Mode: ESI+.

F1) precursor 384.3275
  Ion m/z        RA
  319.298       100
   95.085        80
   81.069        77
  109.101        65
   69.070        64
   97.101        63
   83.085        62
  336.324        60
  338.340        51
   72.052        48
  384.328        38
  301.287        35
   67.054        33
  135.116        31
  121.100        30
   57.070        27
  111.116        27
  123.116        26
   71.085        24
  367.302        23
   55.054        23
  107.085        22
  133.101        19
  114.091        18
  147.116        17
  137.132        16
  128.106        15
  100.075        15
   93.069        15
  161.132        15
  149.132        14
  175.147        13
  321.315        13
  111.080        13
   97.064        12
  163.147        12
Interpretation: Ion C23H46NOS+, likely [M+H]+ of C23H45NOS; structure open. It comes off at 11.9 min.
Peak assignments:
  55.054 C4H7+
  57.070 C4H9+
  67.054 C5H7+
  69.070 C5H9+
  71.085 C5H11+
  81.069 C6H9+
  83.085 C6H11+
  93.069 C7H9+
  95.085 C7H11+
  97.064 C6H9O+
  97.101 C7H13+
  100.075 C5H10NO+
  107.085 C8H11+
  109.101 C8H13+
  111.080 C7H11O+
  111.116 C8H15+
  114.091 C6H12NO+
  121.100 C9H13+
  123.116 C9H15+
  128.106 C7H14NO+
  133.101 C10H13+
  135.116 C10H15+
  137.132 C10H17+
  147.116 C11H15+
  149.132 C11H17+
  161.132 C12H17+
  163.147 C12H19+
  175.147 C13H19+
  301.287 C22H37+ loss of CH9NOS
  319.298 C22H39O+ loss of CH7NS
  336.324 C22H42NO+ loss of CH4S
  338.340 C22H44NO+ loss of CH2S
  367.302 C23H43OS+ loss of NH3
  384.328 precursor

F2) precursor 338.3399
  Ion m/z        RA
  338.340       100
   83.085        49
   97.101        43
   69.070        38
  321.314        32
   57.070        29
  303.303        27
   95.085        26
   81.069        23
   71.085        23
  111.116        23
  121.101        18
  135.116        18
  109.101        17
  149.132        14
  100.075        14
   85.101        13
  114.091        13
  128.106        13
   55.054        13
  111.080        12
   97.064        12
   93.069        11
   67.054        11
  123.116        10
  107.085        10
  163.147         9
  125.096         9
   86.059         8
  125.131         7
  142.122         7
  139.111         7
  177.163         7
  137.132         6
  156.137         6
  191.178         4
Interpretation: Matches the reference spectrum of FA 22:1 amide: C22H43NO, ion [M+H]+. May be an in-source fragment of F1. It comes off at 11.9 min.
Peak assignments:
  55.054 C4H7+
  57.070 C4H9+
  67.054 C5H7+
  69.070 C5H9+
  71.085 C5H11+
  81.069 C6H9+
  83.085 C6H11+
  85.101 C6H13+
  86.059 C4H8NO+
  93.069 C7H9+
  95.085 C7H11+
  97.064 C6H9O+
  97.101 C7H13+
  100.075 C5H10NO+
  107.085 C8H11+
  109.101 C8H13+
  111.080 C7H11O+
  111.116 C8H15+
  114.091 C6H12NO+
  121.101 C9H13+
  123.116 C9H15+
  125.096 C8H13O+
  125.131 C9H17+
  128.106 C7H14NO+
  135.116 C10H15+
  137.132 C10H17+
  139.111 C9H15O+ loss of C13H29N
  142.122 C8H16NO+ loss of C14H28
  149.132 C11H17+ loss of C11H27NO
  156.137 C9H18NO+ loss of C13H26
  163.147 C12H19+ loss of C10H25NO
  177.163 C13H21+ loss of C9H23NO
  303.303 C22H39+ loss of H2O + NH3
  321.314 C22H41O+ loss of NH3
  338.340 precursor

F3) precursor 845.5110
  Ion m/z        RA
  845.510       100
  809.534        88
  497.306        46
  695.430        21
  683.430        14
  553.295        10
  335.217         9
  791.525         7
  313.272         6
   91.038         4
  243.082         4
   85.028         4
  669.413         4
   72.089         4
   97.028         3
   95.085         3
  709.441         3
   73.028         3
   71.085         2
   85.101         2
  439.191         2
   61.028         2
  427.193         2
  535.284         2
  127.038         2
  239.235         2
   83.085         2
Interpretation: Not annotated. It comes off at 11.9 min.

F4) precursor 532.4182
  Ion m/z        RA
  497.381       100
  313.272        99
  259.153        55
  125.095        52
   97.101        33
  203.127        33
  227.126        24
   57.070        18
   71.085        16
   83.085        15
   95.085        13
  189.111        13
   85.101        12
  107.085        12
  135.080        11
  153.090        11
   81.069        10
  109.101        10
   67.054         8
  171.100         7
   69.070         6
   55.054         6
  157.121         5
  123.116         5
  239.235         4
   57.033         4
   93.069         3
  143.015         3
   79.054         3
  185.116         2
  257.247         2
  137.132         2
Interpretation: Ion C29H58NO7+, likely [M+NH4]+ of C29H54O7; structure open. It comes off at 11.9 min.
Chance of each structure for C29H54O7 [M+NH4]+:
  CCCCCCCCCCCCCCCC(=O)OCC(CO)OC(=O)CCCCCCCC(=O)OC (in silico), p=0.05
  CCCCCCCCCCCCCCCC(=O)OC(CO)COC(=O)CCCCCCCC(=O)OC (in silico), p=0.05
  none of these, p=0.90
Peak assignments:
  55.054 C4H7+
  57.070 C4H9+
  67.054 C5H7+
  69.070 C5H9+
  71.085 C5H11+
  81.069 C6H9+
  83.085 C6H11+
  85.101 C6H13+
  95.085 C7H11+
  97.101 C7H13+
  107.085 C8H11+
  109.101 C8H13+
  123.116 C9H15+
  125.095 C8H13O+
  135.080 C9H11O+
  153.090 C9H13O2+
  157.121 C9H17O2+
  171.100 C9H15O3+
  189.111 C9H17O4+
  203.127 C10H19O4+
  227.126 C12H19O4+
  239.235 C16H31O+
  259.153 C13H23O5+
  313.272 C19H37O3+
  497.381 C29H53O6+ loss of H2O + NH3

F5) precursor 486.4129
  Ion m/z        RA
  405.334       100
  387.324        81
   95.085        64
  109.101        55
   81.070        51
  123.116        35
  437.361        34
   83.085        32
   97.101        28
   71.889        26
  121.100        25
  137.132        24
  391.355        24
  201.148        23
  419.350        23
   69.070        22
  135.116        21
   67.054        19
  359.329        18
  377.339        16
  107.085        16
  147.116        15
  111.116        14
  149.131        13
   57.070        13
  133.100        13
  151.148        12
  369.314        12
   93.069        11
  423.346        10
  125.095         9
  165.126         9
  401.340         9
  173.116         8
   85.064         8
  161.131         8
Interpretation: The ion is C28H56NO5+. It comes off at 11.9 min.
Peak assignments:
  57.070 C4H9+
  67.054 C5H7+
  69.070 C5H9+
  81.070 C6H9+
  83.085 C6H11+
  85.064 C5H9O+
  93.069 C7H9+
  95.085 C7H11+
  97.101 C7H13+
  107.085 C8H11+
  109.101 C8H13+
  111.116 C8H15+
  121.100 C9H13+
  123.116 C9H15+
  125.095 C8H13O+
  133.100 C10H13+
  135.116 C10H15+
  137.132 C10H17+
  147.116 C11H15+
  149.131 C11H17+
  151.148 C11H19+
  161.131 C12H17+
  165.126 C11H17O+
  173.116 C9H17O3+
  201.148 C11H21O3+
  359.329 C25H43O+ loss of C3H13NO4
  369.314 C26H41O+ loss of C2H15NO4
  377.339 C25H45O2+ loss of C3H11NO3
  387.324 C26H43O2+ loss of C2H13NO3
  391.355 C26H47O2+ loss of C2H9NO3
  401.340 C27H45O2+ loss of CH11NO3
  405.334 C26H45O3+ loss of C2H11NO2
  419.350 C27H47O3+ loss of CH9NO2
  437.361 C27H49O4+ loss of CH7NO

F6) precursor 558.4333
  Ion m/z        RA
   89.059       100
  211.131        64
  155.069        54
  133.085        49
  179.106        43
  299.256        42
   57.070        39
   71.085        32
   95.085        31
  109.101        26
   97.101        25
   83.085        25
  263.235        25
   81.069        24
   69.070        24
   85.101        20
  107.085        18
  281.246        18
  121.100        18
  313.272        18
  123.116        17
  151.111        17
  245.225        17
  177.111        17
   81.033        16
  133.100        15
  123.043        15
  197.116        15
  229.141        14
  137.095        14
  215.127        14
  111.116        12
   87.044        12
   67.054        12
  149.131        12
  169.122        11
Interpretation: The ion is C31H60NO7+. This ion alone may not settle the call. It comes off at 12.0 min.
Peak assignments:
  57.070 C4H9+
  67.054 C5H7+
  69.070 C5H9+
  71.085 C5H11+
  81.033 C5H5O+
  81.069 C6H9+
  83.085 C6H11+
  85.101 C6H13+
  87.044 C4H7O2+
  95.085 C7H11+
  97.101 C7H13+
  107.085 C8H11+
  109.101 C8H13+
  111.116 C8H15+
  121.100 C9H13+
  123.043 C7H7O2+
  123.116 C9H15+
  133.100 C10H13+
  137.095 C9H13O+
  149.131 C11H17+
  151.111 C10H15O+
  155.069 C8H11O3+
  169.122 C10H17O2+
  179.106 C11H15O2+
  197.116 C11H17O3+
  211.131 C12H19O3+
  215.127 C11H19O4+
  245.225 C18H29+
  263.235 C18H31O+
  281.246 C18H33O2+
  299.256 C18H35O3+
  313.272 C19H37O3+

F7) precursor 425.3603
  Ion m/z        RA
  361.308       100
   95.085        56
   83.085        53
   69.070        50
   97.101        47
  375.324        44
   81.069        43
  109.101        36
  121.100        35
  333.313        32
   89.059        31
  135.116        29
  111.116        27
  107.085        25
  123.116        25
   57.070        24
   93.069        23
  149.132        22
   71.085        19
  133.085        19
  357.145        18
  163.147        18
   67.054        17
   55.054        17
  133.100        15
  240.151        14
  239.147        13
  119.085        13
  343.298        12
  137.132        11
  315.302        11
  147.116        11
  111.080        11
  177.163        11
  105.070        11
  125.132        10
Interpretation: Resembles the [M+H]+ spectrum of MG 18:1 (m/z 357.2999); the precursor differs by +C5H8. Ion C26H49O4+, neutral C26H48O4. The scaffold is a hypothesis. It comes off at 12.0 min.
Peak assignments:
  55.054 C4H7+
  57.070 C4H9+
  67.054 C5H7+
  69.070 C5H9+
  71.085 C5H11+
  81.069 C6H9+
  83.085 C6H11+
  93.069 C7H9+
  95.085 C7H11+
  97.101 C7H13+
  107.085 C8H11+
  109.101 C8H13+
  111.080 C7H11O+
  111.116 C8H15+
  121.100 C9H13+
  123.116 C9H15+
  125.132 C9H17+
  135.116 C10H15+
  137.132 C10H17+
  147.116 C11H15+
  149.132 C11H17+
  163.147 C12H19+
  177.163 C13H21+
  333.313 C23H41O+ loss of C3H8O3

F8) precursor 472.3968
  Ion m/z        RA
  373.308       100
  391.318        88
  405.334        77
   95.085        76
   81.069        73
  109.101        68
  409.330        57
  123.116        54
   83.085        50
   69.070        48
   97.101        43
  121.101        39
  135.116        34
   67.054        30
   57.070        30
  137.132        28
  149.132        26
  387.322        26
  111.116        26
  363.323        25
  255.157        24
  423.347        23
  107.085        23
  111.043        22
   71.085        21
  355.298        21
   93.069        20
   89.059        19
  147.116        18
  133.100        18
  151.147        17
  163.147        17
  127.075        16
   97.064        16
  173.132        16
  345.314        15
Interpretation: Ion C27H54NO5+, likely [M+NH4]+ of C27H50O5; structure open. It comes off at 12.0 min.
Peak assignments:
  57.070 C4H9+
  67.054 C5H7+
  69.070 C5H9+
  71.085 C5H11+
  81.069 C6H9+
  83.085 C6H11+
  93.069 C7H9+
  95.085 C7H11+
  97.064 C6H9O+
  97.101 C7H13+
  107.085 C8H11+
  109.101 C8H13+
  111.043 C6H7O2+
  111.116 C8H15+
  121.101 C9H13+
  123.116 C9H15+
  127.075 C7H11O2+
  133.100 C10H13+
  135.116 C10H15+
  137.132 C10H17+
  147.116 C11H15+
  149.132 C11H17+
  151.147 C11H19+
  163.147 C12H19+
  173.132 C13H17+
  255.157 C14H23O4+
  345.314 C24H41O+ loss of C3H13NO4
  355.298 C25H39O+ loss of C2H15NO4
  363.323 C24H43O2+ loss of C3H11NO3
  373.308 C25H41O2+ loss of C2H13NO3
  391.318 C25H43O3+ loss of C2H11NO2
  405.334 C26H45O3+ loss of CH9NO2
  409.330 C25H45O4+ loss of C2H9NO

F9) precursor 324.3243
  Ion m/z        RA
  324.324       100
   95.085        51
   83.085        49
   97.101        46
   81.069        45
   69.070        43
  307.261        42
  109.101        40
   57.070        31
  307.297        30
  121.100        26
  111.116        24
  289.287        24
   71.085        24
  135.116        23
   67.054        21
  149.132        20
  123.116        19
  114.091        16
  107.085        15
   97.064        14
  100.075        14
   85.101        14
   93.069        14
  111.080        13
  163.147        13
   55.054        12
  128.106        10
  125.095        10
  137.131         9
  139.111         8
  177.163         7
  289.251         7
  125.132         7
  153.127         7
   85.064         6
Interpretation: Level 3: related to FA 18:1 amide, with +C3H6 (+42.0470 Da). Formula C21H41NO, [M+H]+. Reads as C3H6 more (longer chain). It comes off at 12.0 min.
Peak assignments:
  55.054 C4H7+
  57.070 C4H9+
  67.054 C5H7+
  69.070 C5H9+
  71.085 C5H11+
  81.069 C6H9+
  83.085 C6H11+
  85.101 C6H13+
  93.069 C7H9+
  95.085 C7H11+
  97.064 C6H9O+
  97.101 C7H13+
  100.075 C5H10NO+
  107.085 C8H11+
  109.101 C8H13+
  111.080 C7H11O+
  111.116 C8H15+
  114.091 C6H12NO+
  121.100 C9H13+
  123.116 C9H15+
  125.095 C8H13O+ loss of C13H29N
  125.132 C9H17+ loss of C12H25NO
  128.106 C7H14NO+ loss of C14H28
  135.116 C10H15+ loss of C11H27NO
  137.131 C10H17+ loss of C11H25NO
  139.111 C9H15O+ loss of C12H27N
  149.132 C11H17+ loss of C10H25NO
  153.127 C10H17O+ loss of C11H25N
  163.147 C12H19+ loss of C9H23NO
  177.163 C13H21+ loss of C8H21NO
  289.287 C21H37+ loss of H2O + NH3
  307.297 C21H39O+ loss of NH3
  324.324 precursor

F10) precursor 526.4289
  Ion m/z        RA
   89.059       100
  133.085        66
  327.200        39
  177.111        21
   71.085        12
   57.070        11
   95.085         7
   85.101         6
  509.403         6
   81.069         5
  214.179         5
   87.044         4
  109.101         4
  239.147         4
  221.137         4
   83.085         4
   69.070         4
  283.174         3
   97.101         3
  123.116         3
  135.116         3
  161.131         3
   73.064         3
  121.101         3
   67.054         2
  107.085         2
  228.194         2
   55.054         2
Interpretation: Ion C27H60NO8+, likely [M+NH4]+ of C27H56O8; structure open. It comes off at 12.0 min.
Chance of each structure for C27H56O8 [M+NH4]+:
  CCCCCCCCCCCCCOCCOCCOCCOCCOCCOCCOCCO, p=0.19
  CCCCCCCCCCCC(C)OCCOCCOCCOCCOCCOCCOCCO (in silico), p=0.10
  none of these, p=0.71
Peak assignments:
  57.070 C4H9+
  71.085 C5H11+
  81.069 C6H9+
  85.101 C6H13+
  87.044 C4H7O2+
  95.085 C7H11+
  109.101 C8H13+
  214.179 C12H24NO2+
  239.147 C10H23O6+
  327.200 C14H31O8+ loss of C13H29N
  509.403 C27H57O8+ loss of NH3

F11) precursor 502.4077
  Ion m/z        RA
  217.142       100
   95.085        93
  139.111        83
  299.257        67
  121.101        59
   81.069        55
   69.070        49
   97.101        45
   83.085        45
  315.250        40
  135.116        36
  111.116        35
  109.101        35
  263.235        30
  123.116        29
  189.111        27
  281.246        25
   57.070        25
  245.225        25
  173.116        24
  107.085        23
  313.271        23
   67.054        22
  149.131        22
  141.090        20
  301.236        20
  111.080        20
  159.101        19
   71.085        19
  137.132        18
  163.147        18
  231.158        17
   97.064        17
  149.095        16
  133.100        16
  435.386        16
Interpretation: Ion C28H56NO6+, likely [M+NH4]+ of C28H52O6; structure open. It comes off at 12.0 min.
Peak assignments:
  57.070 C4H9+
  67.054 C5H7+
  69.070 C5H9+
  71.085 C5H11+
  81.069 C6H9+
  83.085 C6H11+
  95.085 C7H11+
  97.064 C6H9O+
  97.101 C7H13+
  107.085 C8H11+
  109.101 C8H13+
  111.080 C7H11O+
  111.116 C8H15+
  121.101 C9H13+
  123.116 C9H15+
  133.100 C10H13+
  135.116 C10H15+
  137.132 C10H17+
  139.111 C9H15O+
  141.090 C8H13O2+
  149.095 C10H13O+
  149.131 C11H17+
  159.101 C8H15O3+
  163.147 C12H19+
  173.116 C9H17O3+
  189.111 C9H17O4+
  217.142 C11H21O4+
  231.158 C12H23O4+
  245.225 C18H29+
  263.235 C18H31O+
  281.246 C18H33O2+
  299.257 C18H35O3+
  301.236 C17H33O4+
  313.271 C19H37O3+ loss of C9H19NO3

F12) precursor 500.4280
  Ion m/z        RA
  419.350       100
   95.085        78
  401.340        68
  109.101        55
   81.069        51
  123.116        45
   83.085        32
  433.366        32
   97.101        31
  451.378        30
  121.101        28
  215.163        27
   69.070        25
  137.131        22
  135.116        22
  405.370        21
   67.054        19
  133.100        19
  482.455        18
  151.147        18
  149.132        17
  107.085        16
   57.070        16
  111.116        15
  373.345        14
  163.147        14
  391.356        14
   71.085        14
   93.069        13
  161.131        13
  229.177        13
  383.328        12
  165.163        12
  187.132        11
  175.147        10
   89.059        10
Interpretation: Ion C29H58NO5+, likely [M+NH4]+ of C29H54O5; structure open. It comes off at 12.1 min.
Peak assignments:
  57.070 C4H9+
  67.054 C5H7+
  69.070 C5H9+
  71.085 C5H11+
  81.069 C6H9+
  83.085 C6H11+
  93.069 C7H9+
  95.085 C7H11+
  97.101 C7H13+
  107.085 C8H11+
  109.101 C8H13+
  111.116 C8H15+
  121.101 C9H13+
  123.116 C9H15+
  133.100 C10H13+
  135.116 C10H15+
  137.131 C10H17+
  149.132 C11H17+
  151.147 C11H19+
  161.131 C12H17+
  163.147 C12H19+
  165.163 C12H21+
  175.147 C13H19+
  187.132 C10H19O3+
  215.163 C12H23O3+
  373.345 C26H45O+ loss of C3H13NO4
  391.356 C26H47O2+ loss of C3H11NO3
  401.340 C27H45O2+ loss of C2H13NO3
  405.370 C27H49O2+ loss of C2H9NO3
  419.350 C27H47O3+ loss of C2H11NO2
  433.366 C28H49O3+ loss of CH9NO2

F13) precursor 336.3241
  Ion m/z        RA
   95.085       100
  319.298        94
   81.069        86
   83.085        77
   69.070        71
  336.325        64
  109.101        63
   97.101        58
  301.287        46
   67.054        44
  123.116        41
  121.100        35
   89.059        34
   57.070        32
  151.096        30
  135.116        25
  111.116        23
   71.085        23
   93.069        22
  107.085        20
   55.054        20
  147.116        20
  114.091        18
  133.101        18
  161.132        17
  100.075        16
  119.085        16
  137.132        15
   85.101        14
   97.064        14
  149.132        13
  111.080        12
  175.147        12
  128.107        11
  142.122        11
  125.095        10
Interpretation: Ion C22H42NO+, likely [M+H]+ of C22H41NO; structure open. It comes off at 12.2 min.
Peak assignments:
  55.054 C4H7+
  57.070 C4H9+
  67.054 C5H7+
  69.070 C5H9+
  71.085 C5H11+
  81.069 C6H9+
  83.085 C6H11+
  85.101 C6H13+
  93.069 C7H9+
  95.085 C7H11+
  97.064 C6H9O+
  97.101 C7H13+
  100.075 C5H10NO+
  107.085 C8H11+
  109.101 C8H13+
  111.080 C7H11O+
  111.116 C8H15+
  114.091 C6H12NO+
  119.085 C9H11+
  121.100 C9H13+
  123.116 C9H15+
  125.095 C8H13O+
  128.107 C7H14NO+
  133.101 C10H13+
  135.116 C10H15+
  137.132 C10H17+ loss of C12H25NO
  142.122 C8H16NO+ loss of C14H26
  147.116 C11H15+ loss of C11H27NO
  149.132 C11H17+ loss of C11H25NO
  161.132 C12H17+ loss of C10H25NO
  175.147 C13H19+ loss of C9H23NO
  301.287 C22H37+ loss of H2O + NH3
  319.298 C22H39O+ loss of NH3
  336.325 precursor

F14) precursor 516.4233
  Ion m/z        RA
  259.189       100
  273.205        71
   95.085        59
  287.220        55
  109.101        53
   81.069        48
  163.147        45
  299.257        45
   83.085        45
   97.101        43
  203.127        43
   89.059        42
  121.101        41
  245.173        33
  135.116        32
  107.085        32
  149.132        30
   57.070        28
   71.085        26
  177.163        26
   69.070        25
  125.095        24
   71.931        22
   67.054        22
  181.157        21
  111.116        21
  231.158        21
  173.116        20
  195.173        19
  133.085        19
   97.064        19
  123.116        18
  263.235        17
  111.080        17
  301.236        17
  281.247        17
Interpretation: Ion C29H58NO6+, likely [M+NH4]+ of C29H54O6; structure open. It comes off at 12.2 min.
Peak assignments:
  57.070 C4H9+
  67.054 C5H7+
  69.070 C5H9+
  71.085 C5H11+
  81.069 C6H9+
  83.085 C6H11+
  95.085 C7H11+
  97.064 C6H9O+
  97.101 C7H13+
  107.085 C8H11+
  109.101 C8H13+
  111.080 C7H11O+
  111.116 C8H15+
  121.101 C9H13+
  123.116 C9H15+
  125.095 C8H13O+
  135.116 C10H15+
  149.132 C11H17+
  163.147 C12H19+
  173.116 C9H17O3+
  177.163 C13H21+
  181.157 C12H21O+
  195.173 C13H23O+
  203.127 C10H19O4+
  231.158 C12H23O4+
  245.173 C13H25O4+
  259.189 C14H27O4+
  263.235 C18H31O+
  273.205 C15H29O4+
  281.247 C18H33O2+
  287.220 C16H31O4+
  299.257 C18H35O3+
  301.236 C17H33O4+

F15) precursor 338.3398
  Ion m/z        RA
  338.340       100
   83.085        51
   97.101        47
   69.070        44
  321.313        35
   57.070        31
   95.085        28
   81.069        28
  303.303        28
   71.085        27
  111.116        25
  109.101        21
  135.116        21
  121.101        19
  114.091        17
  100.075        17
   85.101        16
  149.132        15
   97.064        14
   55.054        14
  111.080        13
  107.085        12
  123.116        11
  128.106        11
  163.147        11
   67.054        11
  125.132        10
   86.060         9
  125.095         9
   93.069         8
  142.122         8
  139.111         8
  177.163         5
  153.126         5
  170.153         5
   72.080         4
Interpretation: The ion is C22H44NO+. Likely class: Fatty Acyls. May be an in-source fragment. It comes off at 12.2 min.
Peak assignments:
  55.054 C4H7+
  57.070 C4H9+
  67.054 C5H7+
  69.070 C5H9+
  71.085 C5H11+
  72.080 C4H10N+
  81.069 C6H9+
  83.085 C6H11+
  85.101 C6H13+
  86.060 C4H8NO+
  93.069 C7H9+
  95.085 C7H11+
  97.064 C6H9O+
  97.101 C7H13+
  100.075 C5H10NO+
  107.085 C8H11+
  109.101 C8H13+
  111.080 C7H11O+
  111.116 C8H15+
  114.091 C6H12NO+
  121.101 C9H13+
  123.116 C9H15+
  125.095 C8H13O+
  125.132 C9H17+
  128.106 C7H14NO+
  135.116 C10H15+
  139.111 C9H15O+ loss of C13H29N
  142.122 C8H16NO+ loss of C14H28
  149.132 C11H17+ loss of C11H27NO
  153.126 C10H17O+ loss of C12H27N
  163.147 C12H19+ loss of C10H25NO
  170.153 C10H20NO+ loss of C12H24
  177.163 C13H21+ loss of C9H23NO
  303.303 C22H39+ loss of H2O + NH3
  321.313 C22H41O+ loss of NH3
  338.340 precursor

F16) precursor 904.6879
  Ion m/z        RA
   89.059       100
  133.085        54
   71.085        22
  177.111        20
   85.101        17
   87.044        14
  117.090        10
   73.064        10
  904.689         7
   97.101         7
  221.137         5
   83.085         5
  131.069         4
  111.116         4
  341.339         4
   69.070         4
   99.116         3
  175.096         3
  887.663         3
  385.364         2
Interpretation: Ion C46H98NO15+, likely [M+NH4]+ of C46H94O15; structure open. Likely class: Organooxygen compounds. It comes off at 12.2 min.
Chance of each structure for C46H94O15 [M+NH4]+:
  CCCCCCCCCCCCCCCCCCOCCOCCOCCOCCOCCOCCOCCOCCOCCOCCOCCOCCOCCOCCO, p=0.49
  none of these, p=0.51
Peak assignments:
  71.085 C5H11+
  73.064 C4H9O+
  83.085 C6H11+
  85.101 C6H13+
  87.044 C4H7O2+
  89.059 C4H9O2+
  97.101 C7H13+
  111.116 C8H15+
  117.090 C6H13O2+
  131.069 C6H11O3+
  133.085 C6H13O3+
  177.111 C8H17O4+
  221.137 C10H21O5+
  341.339 C22H45O2+
  904.689 precursor

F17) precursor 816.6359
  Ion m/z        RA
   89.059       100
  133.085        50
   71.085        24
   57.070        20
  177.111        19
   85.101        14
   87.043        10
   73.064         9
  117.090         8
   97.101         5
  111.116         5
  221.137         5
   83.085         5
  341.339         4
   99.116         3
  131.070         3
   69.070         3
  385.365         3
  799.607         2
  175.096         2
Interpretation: Ion C42H90NO13+, likely [M+NH4]+ of C42H86O13; structure open. It comes off at 12.3 min.
Chance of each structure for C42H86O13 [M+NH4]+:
  CCCCCCCCCCCCCCCCCCOCCOCCOCCOCCOCCOCCOCCOCCOCCOCCOCCOCCO, p=0.49
  none of these, p=0.51
Peak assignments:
  57.070 C4H9+
  71.085 C5H11+
  73.064 C4H9O+
  83.085 C6H11+
  85.101 C6H13+
  87.043 C4H7O2+
  89.059 C4H9O2+
  97.101 C7H13+
  111.116 C8H15+
  117.090 C6H13O2+
  133.085 C6H13O3+
  177.111 C8H17O4+
  221.137 C10H21O5+
  341.339 C22H45O2+

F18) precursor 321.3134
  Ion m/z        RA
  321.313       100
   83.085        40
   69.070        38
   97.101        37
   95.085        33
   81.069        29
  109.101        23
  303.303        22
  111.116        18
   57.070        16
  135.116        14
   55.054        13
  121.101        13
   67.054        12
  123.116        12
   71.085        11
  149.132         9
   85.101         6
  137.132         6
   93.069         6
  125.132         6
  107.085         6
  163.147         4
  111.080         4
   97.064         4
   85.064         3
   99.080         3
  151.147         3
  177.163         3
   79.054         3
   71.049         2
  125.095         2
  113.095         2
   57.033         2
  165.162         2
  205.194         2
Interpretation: The ion is C22H41O+. Likely class: Fatty Acyls. May be an in-source fragment. Possibly an in-source product of F15. It comes off at 12.3 min.
Peak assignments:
  55.054 C4H7+
  57.033 C3H5O+
  57.070 C4H9+
  67.054 C5H7+
  69.070 C5H9+
  71.049 C4H7O+
  71.085 C5H11+
  79.054 C6H7+
  81.069 C6H9+
  83.085 C6H11+
  85.064 C5H9O+
  85.101 C6H13+
  93.069 C7H9+
  95.085 C7H11+
  97.064 C6H9O+
  97.101 C7H13+
  99.080 C6H11O+
  107.085 C8H11+
  109.101 C8H13+
  111.080 C7H11O+
  111.116 C8H15+
  113.095 C7H13O+
  121.101 C9H13+
  123.116 C9H15+ loss of C13H26O
  125.095 C8H13O+ loss of C14H28
  125.132 C9H17+ loss of C13H24O
  135.116 C10H15+ loss of C12H26O
  137.132 C10H17+ loss of C12H24O
  149.132 C11H17+ loss of C11H24O
  151.147 C11H19+ loss of C11H22O
  163.147 C12H19+ loss of C10H22O
  177.163 C13H21+ loss of C9H20O
  303.303 C22H39+ loss of H2O
  321.313 precursor

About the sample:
Source given for the study: environmental samples
Preparation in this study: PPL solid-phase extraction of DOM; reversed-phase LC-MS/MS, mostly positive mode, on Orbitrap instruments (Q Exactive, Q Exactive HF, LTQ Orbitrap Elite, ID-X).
Sample: extract: PPL solid-phase extraction; method: laboratory 30; material: algae extract 5% in marine DOM
Data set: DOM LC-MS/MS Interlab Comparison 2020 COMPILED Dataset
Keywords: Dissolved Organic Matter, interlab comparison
